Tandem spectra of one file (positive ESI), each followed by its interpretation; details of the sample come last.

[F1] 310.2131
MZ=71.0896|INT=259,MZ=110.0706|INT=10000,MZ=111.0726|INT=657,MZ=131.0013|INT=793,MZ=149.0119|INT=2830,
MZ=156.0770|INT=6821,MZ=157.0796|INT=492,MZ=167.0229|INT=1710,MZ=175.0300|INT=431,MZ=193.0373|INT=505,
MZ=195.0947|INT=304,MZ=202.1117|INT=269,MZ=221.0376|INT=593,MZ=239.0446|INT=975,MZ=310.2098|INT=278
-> Level 2: C10:0 N-Acyl Histidine | C16H27N3O3 | [M+H]+ | CCCCCCCCCC(=O)NC(Cc1c[nH]cn1)C(=O)O. Elutes at 259 s.
Peaks: 310.2098 C16H28N3O3+ precursor; 156.0770 C6H10N3O2+ (piece *NC(Cc1c[nH]cn1)C(=O)O); 110.0706 C5H8N3+ histidine immonium

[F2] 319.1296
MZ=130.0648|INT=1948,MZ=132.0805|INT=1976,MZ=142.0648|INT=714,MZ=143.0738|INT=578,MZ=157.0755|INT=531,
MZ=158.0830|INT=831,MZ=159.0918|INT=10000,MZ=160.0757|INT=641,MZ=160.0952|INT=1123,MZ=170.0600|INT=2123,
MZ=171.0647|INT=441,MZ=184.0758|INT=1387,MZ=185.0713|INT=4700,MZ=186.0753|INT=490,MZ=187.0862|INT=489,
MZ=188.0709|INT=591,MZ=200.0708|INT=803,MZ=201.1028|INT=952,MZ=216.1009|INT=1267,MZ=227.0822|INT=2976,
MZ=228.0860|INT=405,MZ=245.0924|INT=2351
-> C16H19N2O5+; most likely C16H18N2O5 as [M+H]+. No structure assigned. Class: Carboxylic acids and derivatives. Elutes at 249 s.
Candidates for C16H18N2O5 [M+H]+, with the chance of each: 0.19 CCOC(=O)C(Cc1c[nH]c2ccccc12)NC(=O)CC(=O)O (in silico); 0.81 none of these
Peaks: 245.0924 C13H13N2O3+ (C3H6O2 lost); 216.1009 C13H14NO2+; 200.0708 C12H10NO2+; 188.0709 C11H10NO2+; 187.0862 C11H11N2O+; 185.0713 C11H9N2O+; 184.0758 C12H10NO+; 170.0600 C11H8NO+; 160.0757 C10H10NO+; 159.0918 C10H11N2+; 157.0755 C10H9N2+; 142.0648 C10H8N+; 132.0805 C9H10N+; 130.0648 C9H8N+

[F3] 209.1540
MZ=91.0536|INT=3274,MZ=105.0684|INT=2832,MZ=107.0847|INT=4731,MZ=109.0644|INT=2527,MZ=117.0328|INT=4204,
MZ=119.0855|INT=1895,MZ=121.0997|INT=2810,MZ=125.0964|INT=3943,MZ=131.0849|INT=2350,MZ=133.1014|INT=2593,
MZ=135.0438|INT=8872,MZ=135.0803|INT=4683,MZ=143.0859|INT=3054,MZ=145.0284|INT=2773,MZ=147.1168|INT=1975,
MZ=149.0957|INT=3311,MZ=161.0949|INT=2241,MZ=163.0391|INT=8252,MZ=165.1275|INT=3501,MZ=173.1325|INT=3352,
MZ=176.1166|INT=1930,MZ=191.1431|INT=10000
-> C13H21O2+; most likely C13H20O2 as [M+H]+. No structure assigned. Elutes at 246 s.
Peaks: 191.1431 C13H19O+ (H2O lost); 173.1325 C13H17+ (2 H2O lost); 165.1275 C11H17O+ (C2H4O lost); 161.0949 C11H13O+ (C2H8O lost); 149.0957 C10H13O+ (C3H8O lost); 147.1168 C11H15+ (C2H6O2 lost); 143.0859 C11H11+ (C2H10O2 lost); 135.0803 C9H11O+ (C4H10O lost); 133.1014 C10H13+ (C3H8O2 lost); 131.0849 C10H11+ (C3H10O2 lost); 125.0964 C8H13O+ (C5H8O lost); 119.0855 C9H11+ (C4H10O2 lost); 109.0644 C7H9O+; 107.0847 C8H11+; 91.0536 C7H7+

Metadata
Species: Malus domestica
Mass spectrometer: maXis
Preparation in this study: Methanol-water or ethanol-water extraction with internal standards (sulfa drugs); C18 reversed-phase UHPLC, Bruker maXis Impact QTOF, positive electrospray, LC-MS/MS.
Run details: method: maXis Impact HD, C18, positive; material: apple cider; extract: ethanol-water (9:1); strain: Newtown Pippin
